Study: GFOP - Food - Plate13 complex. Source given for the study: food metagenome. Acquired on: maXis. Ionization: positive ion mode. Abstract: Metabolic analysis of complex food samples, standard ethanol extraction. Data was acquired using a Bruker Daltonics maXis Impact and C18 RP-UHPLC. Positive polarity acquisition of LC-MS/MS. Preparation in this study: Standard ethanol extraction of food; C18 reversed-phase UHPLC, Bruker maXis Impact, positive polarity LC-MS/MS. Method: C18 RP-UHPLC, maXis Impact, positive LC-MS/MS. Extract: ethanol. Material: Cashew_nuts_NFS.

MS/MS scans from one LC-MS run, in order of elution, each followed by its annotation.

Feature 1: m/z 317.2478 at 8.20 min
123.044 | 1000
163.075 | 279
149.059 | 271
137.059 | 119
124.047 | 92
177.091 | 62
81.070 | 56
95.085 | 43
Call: Composition C21H33O2+; not identified further. Confidence 1.00.
Fragment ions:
- 177.091 C11H13O2+
- 163.075 C10H11O2+
- 149.059 C9H9O2+
- 137.059 C8H9O2+
- 123.044 C7H7O2+
- 95.085 C7H11+
- 81.070 C6H9+

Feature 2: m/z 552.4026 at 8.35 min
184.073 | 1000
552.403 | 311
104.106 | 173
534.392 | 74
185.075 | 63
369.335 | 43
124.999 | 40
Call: [M+H]+ of LPC 20:0, C28H58NO7P (rule-based lipid annotation).
Fragment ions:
- 552.403 C28H59NO7P+ (precursor)
- 534.392 C28H57NO6P+ (loss of H2O)
- 369.335 C23H45O3+
- 184.073 C5H15NO4P+
- 124.999 C2H6O4P+
- 104.106 C5H14NO+

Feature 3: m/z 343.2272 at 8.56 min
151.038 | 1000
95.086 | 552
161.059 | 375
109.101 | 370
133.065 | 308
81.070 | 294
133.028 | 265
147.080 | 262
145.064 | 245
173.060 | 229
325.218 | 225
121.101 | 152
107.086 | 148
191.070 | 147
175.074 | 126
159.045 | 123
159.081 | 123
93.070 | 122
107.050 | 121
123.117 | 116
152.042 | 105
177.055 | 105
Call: Level 2: 2-Hydroxy-6-[(8Z,11Z)-8,11,14-pentadecatrien-1-yl]benzoic acid | C22H30O3 | [M+H]+ | C=CCC=CCC=CCCCCCCCc1cccc(O)c1C(=O)O Chain, branch and double-bond positions are not determined.
Fragment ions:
- 191.070 C11H11O3+
- 175.074 C11H11O2+
- 173.060 C11H9O2+
- 161.059 C10H9O2+
- 159.081 C11H11O+
- 159.045 C10H7O2+
- 151.038 C8H7O3+
- 147.080 C10H11O+
- 145.064 C10H9O+
- 133.065 C9H9O+
- 133.028 C8H5O2+
- 123.117 C9H15+
- 121.101 C9H13+
- 109.101 C8H13+
- 107.086 C8H11+
- 107.050 C7H7O+
- 95.086 C7H11+
- 93.070 C7H9+
- 81.070 C6H9+

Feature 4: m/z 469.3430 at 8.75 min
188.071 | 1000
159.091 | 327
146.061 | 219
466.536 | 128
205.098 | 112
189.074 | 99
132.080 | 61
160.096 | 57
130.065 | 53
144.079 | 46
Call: Likely formula C29H44N2O3 ([M+H]+, ion C29H45N2O3+). Confidence 0.98.
Fragment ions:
- 188.071 C11H10NO2+
- 159.091 C10H11N2+
- 146.061 C9H8NO+
- 132.080 C9H10N+
- 130.065 C9H8N+

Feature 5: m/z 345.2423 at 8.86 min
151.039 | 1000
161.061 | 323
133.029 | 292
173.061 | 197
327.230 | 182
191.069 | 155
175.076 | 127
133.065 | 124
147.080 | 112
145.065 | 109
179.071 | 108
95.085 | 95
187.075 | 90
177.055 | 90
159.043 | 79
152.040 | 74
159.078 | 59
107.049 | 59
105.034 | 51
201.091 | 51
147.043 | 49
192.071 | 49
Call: Composition C22H33O3+; not identified further. Confidence 1.00.
Ranked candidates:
- anacardic acid diene, CCCC=CCC=CCCCCCCCc1cccc(O)c1C(=O)O as [M+H]+: 45%
- 6-((Z)-14-hydroxypentadec-8-en-1-yl)salicylic acid, CC(O)CCCCC=CCCCCCCCc1cccc(O)c1C(=O)O as [M+H-H2O]+: 4%
- 2-hydroxy-6-[(E)-7-hydroxypentadec-8-enyl]benzoic acid, CCCCCCC=CC(O)CCCCCCc1cccc(O)c1C(=O)O as [M+H-H2O]+: 3%
- none of these: 48%
Fragment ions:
- 327.230 C22H31O2+ (loss of H2O)
- 201.091 C13H13O2+
- 191.069 C11H11O3+
- 187.075 C12H11O2+
- 175.076 C11H11O2+
- 159.043 C10H7O2+
- 151.039 C8H7O3+
- 147.080 C10H11O+
- 145.065 C10H9O+
- 133.065 C9H9O+
- 133.029 C8H5O2+
- 107.049 C7H7O+
- 105.034 C7H5O+
- 95.085 C7H11+

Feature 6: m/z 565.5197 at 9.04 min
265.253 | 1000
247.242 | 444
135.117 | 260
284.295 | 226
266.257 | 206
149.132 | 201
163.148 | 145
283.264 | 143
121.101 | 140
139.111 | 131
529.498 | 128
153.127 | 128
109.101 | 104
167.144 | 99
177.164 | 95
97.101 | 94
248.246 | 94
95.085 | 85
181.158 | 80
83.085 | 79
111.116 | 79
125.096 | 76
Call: Composition C36H69O4+; not identified further. Confidence 1.00.
Fragment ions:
- 529.498 C36H65O2+ (loss of 2 H2O)
- 283.264 C18H35O2+
- 265.253 C18H33O+
- 247.242 C18H31+
- 181.158 C12H21O+
- 177.164 C13H21+
- 167.144 C11H19O+
- 163.148 C12H19+
- 153.127 C10H17O+
- 149.132 C11H17+
- 139.111 C9H15O+
- 135.117 C10H15+
- 125.096 C8H13O+
- 121.101 C9H13+
- 111.116 C8H15+
- 109.101 C8H13+
- 97.101 C7H13+
- 95.085 C7H11+
- 83.085 C6H11+

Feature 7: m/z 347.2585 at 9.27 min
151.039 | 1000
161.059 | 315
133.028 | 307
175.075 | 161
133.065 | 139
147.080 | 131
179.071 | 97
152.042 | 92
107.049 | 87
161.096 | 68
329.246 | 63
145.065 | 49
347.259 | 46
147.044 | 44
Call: C22H34O3, [M+H]+: Ginkgolic acid or an isomer (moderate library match). C(C=CCCCCCCCc1cccc(O)c1C(=O)O)CCCCC The spectrum does not place double bonds or branches.
Fragment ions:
- 347.259 C22H35O3+ (precursor)
- 329.246 C22H33O2+ (loss of H2O)
- 179.071 C10H11O3+
- 175.075 C11H11O2+
- 161.096 C11H13O+
- 161.059 C10H9O2+
- 151.039 C8H7O3+
- 147.080 C10H11O+
- 145.065 C10H9O+
- 133.065 C9H9O+
- 133.028 C8H5O2+
- 107.049 C7H7O+

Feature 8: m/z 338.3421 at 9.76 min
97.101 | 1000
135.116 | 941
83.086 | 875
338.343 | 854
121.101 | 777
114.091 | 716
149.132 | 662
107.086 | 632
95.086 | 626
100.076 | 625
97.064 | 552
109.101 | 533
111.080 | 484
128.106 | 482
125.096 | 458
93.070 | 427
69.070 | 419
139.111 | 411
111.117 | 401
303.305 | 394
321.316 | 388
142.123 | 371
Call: Composition C22H44NO+; not identified further. Confidence 1.00.
Fragment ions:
- 338.343 C22H44NO+ (precursor)
- 303.305 C22H39+ (loss of H2O + NH3)
- 149.132 C11H17+
- 142.123 C8H16NO+
- 139.111 C9H15O+
- 135.116 C10H15+
- 128.106 C7H14NO+
- 125.096 C8H13O+
- 121.101 C9H13+
- 114.091 C6H12NO+
- 111.117 C8H15+
- 111.080 C7H11O+
- 109.101 C8H13+
- 107.086 C8H11+
- 100.076 C5H10NO+
- 97.101 C7H13+
- 97.064 C6H9O+
- 95.086 C7H11+
- 93.070 C7H9+
- 83.086 C6H11+
- 69.070 C5H9+

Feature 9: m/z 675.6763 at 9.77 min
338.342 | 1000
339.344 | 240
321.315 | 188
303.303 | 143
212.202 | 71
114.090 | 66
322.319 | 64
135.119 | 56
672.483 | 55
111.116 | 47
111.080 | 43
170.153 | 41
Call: Composition C44H87N2O2+; not identified further. Confidence 0.99.
Fragment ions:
- 338.342 C22H44NO+
- 321.315 C22H41O+
- 303.303 C22H39+
- 170.153 C10H20NO+
- 111.116 C8H15+
- 111.080 C7H11O+

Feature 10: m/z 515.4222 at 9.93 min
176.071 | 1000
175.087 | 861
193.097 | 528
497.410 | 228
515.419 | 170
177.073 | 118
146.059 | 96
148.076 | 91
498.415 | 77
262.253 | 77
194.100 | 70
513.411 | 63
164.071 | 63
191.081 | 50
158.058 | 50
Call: Likely formula C32H54N2O3 ([M+H]+, ion C32H55N2O3+). Confidence 0.99.
Ranked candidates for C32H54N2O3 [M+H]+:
- CCCCCCCCCCCCCCCCCCCCCC(=O)NCCc1c[nH]c2ccc(O)c(O)c12 (in silico): 9%
- CCCCCCCCCCCCCCCCCCCCCC(=O)NCCc1c[nH]c2cc(O)c(O)cc12 (in silico): 4%
- CCCCCCCCCCCCCCCCCCCCCC(=O)NCCC1C(=O)Nc2ccc(O)cc21 (in silico): 3%
- CCCCCCCCCCCCCCCCCCCCCC(=O)NCCc1c[nH]c2c(O)cc(O)cc12 (in silico): 3%
- none of these: 81%
Fragment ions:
- 515.419 C32H55N2O3+ (precursor)
- 497.410 C32H53N2O2+ (loss of H2O)
- 262.253 C18H32N+
- 193.097 C10H13N2O2+
- 191.081 C10H11N2O2+
- 176.071 C10H10NO2+
- 175.087 C10H11N2O+
- 164.071 C9H10NO2+
- 148.076 C9H10NO+
- 146.059 C9H8NO+

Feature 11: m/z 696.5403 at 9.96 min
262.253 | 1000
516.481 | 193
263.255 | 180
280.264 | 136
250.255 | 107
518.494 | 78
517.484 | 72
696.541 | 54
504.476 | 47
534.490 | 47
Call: Likely formula C40H73NO8 ([M+H]+, ion C40H74NO8+). Confidence 0.99.
Fragment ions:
- 696.541 C40H74NO8+ (precursor)
- 518.494 C34H64NO2+
- 504.476 C33H62NO2+
- 262.253 C18H32N+

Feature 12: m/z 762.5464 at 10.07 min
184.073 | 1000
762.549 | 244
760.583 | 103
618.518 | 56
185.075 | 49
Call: ether phosphatidylcholine; PC O-36:7; C44H76NO7P; [M+H]+.
Fragment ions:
- 762.549 C44H77NO7P+ (precursor)
- 184.073 C5H15NO4P+

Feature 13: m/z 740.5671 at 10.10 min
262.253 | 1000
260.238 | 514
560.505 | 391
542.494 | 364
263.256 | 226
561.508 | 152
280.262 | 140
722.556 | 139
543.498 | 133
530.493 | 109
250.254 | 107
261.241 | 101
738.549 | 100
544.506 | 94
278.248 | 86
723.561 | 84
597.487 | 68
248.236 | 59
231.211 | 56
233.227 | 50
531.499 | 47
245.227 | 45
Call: Likely formula C42H77NO9 ([M+H]+, ion C42H78NO9+). Likely class: Sphingolipids. Confidence 0.98.
Fragment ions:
- 722.556 C42H76NO8+ (loss of H2O)
- 597.487 C39H65O4+
- 560.505 C36H66NO3+
- 544.506 C36H66NO2+
- 542.494 C36H64NO2+
- 530.493 C35H64NO2+
- 280.262 C18H34NO+
- 278.248 C18H32NO+
- 262.253 C18H32N+
- 260.238 C18H30N+
- 233.227 C17H29+
- 231.211 C17H27+

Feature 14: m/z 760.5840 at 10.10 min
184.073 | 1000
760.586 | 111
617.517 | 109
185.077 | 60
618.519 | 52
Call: Lipid: PC 34:1 (C42H82NO8P, [M+H]+). Sum composition; the individual chains are not resolved.
Fragment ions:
- 760.586 C42H83NO8P+ (precursor)
- 184.073 C5H15NO4P+

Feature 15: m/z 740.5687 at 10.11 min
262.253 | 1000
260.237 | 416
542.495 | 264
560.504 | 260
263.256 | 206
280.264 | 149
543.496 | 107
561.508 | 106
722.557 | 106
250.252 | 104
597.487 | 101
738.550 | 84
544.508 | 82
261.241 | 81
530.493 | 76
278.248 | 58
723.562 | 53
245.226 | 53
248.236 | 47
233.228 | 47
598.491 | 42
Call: Likely formula C42H77NO9 ([M+H]+, ion C42H78NO9+). Likely class: Sphingolipids. Confidence 0.98.
Fragment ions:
- 722.557 C42H76NO8+ (loss of H2O)
- 597.487 C39H65O4+
- 560.504 C36H66NO3+
- 544.508 C36H66NO2+
- 542.495 C36H64NO2+
- 530.493 C35H64NO2+
- 280.264 C18H34NO+
- 278.248 C18H32NO+
- 262.253 C18H32N+
- 260.237 C18H30N+
- 250.252 C17H32N+
- 248.236 C17H30N+
- 245.226 C18H29+

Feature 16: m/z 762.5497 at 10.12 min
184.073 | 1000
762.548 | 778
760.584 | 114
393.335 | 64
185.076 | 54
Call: Not annotated.

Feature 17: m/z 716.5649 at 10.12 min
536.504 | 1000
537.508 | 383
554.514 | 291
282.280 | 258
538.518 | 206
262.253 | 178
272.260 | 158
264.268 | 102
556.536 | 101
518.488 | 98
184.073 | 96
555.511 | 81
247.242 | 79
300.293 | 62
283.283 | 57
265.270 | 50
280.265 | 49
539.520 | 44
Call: Likely formula C40H77NO9 ([M+H]+, ion C40H78NO9+). Likely class: Sphingolipids. Confidence 0.96.
Fragment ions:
- 555.511 C38H67O2+
- 554.514 C34H68NO4+
- 538.518 C34H68NO3+
- 536.504 C34H66NO3+
- 282.280 C18H36NO+
- 264.268 C18H34N+
- 262.253 C18H32N+
- 247.242 C18H31+

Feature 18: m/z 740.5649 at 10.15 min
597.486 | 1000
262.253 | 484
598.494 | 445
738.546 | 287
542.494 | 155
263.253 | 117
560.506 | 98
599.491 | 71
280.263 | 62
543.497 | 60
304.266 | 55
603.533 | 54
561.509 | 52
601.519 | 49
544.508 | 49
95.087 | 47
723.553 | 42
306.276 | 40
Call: Likely formula C42H77NO9 ([M+H]+, ion C42H78NO9+). Confidence 0.97.
Fragment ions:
- 603.533 C39H71O4+
- 601.519 C39H69O4+
- 598.494 C39H66O4+•
- 597.486 C39H65O4+
- 561.509 C33H69O6+
- 544.508 C36H66NO2+
- 542.494 C36H64NO2+
- 280.263 C18H34NO+
- 262.253 C18H32N+

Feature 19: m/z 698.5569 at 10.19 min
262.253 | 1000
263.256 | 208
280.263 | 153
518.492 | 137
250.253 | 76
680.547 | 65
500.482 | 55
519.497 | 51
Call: Likely formula C40H75NO8 ([M+H]+, ion C40H76NO8+). Confidence 0.99.
Fragment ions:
- 680.547 C40H74NO7+ (loss of H2O)
- 518.492 C34H64NO2+
- 500.482 C34H62NO+
- 280.263 C18H34NO+
- 262.253 C18H32N+
- 250.253 C17H32N+

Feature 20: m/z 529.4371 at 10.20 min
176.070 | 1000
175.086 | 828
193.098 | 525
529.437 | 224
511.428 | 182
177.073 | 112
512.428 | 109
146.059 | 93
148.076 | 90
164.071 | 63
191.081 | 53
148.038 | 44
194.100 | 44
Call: Likely formula C33H56N2O3 ([M+H]+, ion C33H57N2O3+). Confidence 0.91.
Fragment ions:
- 529.437 C33H57N2O3+ (precursor)
- 193.098 C10H13N2O2+
- 191.081 C10H11N2O2+
- 176.070 C10H10NO2+
- 175.086 C10H11N2O+
- 164.071 C9H10NO2+
- 148.076 C9H10NO+
- 148.038 C8H6NO2+

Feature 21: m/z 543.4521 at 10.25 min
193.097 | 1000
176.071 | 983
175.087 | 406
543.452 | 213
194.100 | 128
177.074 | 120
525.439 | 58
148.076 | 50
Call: Likely formula C34H58N2O3 ([M+H]+, ion C34H59N2O3+). Likely class: Indoles and derivatives. Confidence 0.93.
Ranked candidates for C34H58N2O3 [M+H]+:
- n-lignoceroyl-4,5-dihydroxytryptamine, CCCCCCCCCCCCCCCCCCCCCCCC(=O)NCCc1c[nH]c2ccc(O)c(O)c12: 27%
- CCCCCCCCCCCCCCCCCCCCCCCC(=O)NCCc1c[nH]c2cc(O)c(O)cc12 (in silico): 6%
- CCCCCCCCCCCCCCCCCCCCCCCC(=O)NCCc1c[nH]c2c(O)cc(O)cc12 (in silico): 4%
- N-[2-(4,5-dihydroxy-1H-indol-2-yl)ethyl]tetracosanamide, CCCCCCCCCCCCCCCCCCCCCCCC(=O)NCCc1cc2c(O)c(O)ccc2[nH]1: 4%
- none of these: 59%
Fragment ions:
- 543.452 C34H59N2O3+ (precursor)
- 525.439 C34H57N2O2+ (loss of H2O)
- 193.097 C10H13N2O2+
- 176.071 C10H10NO2+
- 175.087 C10H11N2O+
- 148.076 C9H10NO+

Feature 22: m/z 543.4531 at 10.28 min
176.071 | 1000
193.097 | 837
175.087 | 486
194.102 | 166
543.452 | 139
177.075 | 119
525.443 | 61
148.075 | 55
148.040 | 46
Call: Likely formula C34H58N2O3 ([M+H]+, ion C34H59N2O3+). Confidence 0.94.
Ranked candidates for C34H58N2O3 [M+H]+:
- n-lignoceroyl-4,5-dihydroxytryptamine, CCCCCCCCCCCCCCCCCCCCCCCC(=O)NCCc1c[nH]c2ccc(O)c(O)c12: 27%
- CCCCCCCCCCCCCCCCCCCCCCCC(=O)NCCc1c[nH]c2cc(O)c(O)cc12 (in silico): 6%
- CCCCCCCCCCCCCCCCCCCCCCCC(=O)NCCc1c[nH]c2c(O)cc(O)cc12 (in silico): 4%
- N-[2-(4,5-dihydroxy-1H-indol-2-yl)ethyl]tetracosanamide, CCCCCCCCCCCCCCCCCCCCCCCC(=O)NCCc1cc2c(O)c(O)ccc2[nH]1: 4%
- none of these: 59%
Fragment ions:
- 543.452 C34H59N2O3+ (precursor)
- 525.443 C34H57N2O2+ (loss of H2O)
- 193.097 C10H13N2O2+
- 176.071 C10H10NO2+
- 175.087 C10H11N2O+
- 148.075 C9H10NO+

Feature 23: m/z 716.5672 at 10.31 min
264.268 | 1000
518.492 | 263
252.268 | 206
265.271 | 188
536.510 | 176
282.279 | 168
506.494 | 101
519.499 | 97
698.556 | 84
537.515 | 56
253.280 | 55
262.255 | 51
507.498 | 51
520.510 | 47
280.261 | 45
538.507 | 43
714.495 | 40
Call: Likely formula C40H77NO9 ([M+H]+, ion C40H78NO9+). Confidence 0.99.
Fragment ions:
- 698.556 C40H76NO8+ (loss of H2O)
- 520.510 C34H66NO2+
- 518.492 C34H64NO2+
- 506.494 C33H64NO2+
- 282.279 C18H36NO+
- 264.268 C18H34N+
- 252.268 C17H34N+

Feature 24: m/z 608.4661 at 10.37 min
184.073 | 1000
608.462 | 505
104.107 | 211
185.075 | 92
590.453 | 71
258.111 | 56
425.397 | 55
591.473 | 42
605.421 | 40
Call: Fragments are those of a lysophosphatidylcholine. Mass fits LPC 24:0, C32H66NO7P, as [M+H]+.
Fragment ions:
- 608.462 C32H67NO7P+ (precursor)
- 590.453 C32H65NO6P+ (loss of H2O)
- 425.397 C27H53O3+
- 184.073 C5H15NO4P+
- 104.107 C5H14NO+

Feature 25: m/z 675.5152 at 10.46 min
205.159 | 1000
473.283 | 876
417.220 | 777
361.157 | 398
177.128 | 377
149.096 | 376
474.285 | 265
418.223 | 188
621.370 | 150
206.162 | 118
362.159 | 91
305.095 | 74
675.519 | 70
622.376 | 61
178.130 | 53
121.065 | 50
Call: Unknown.
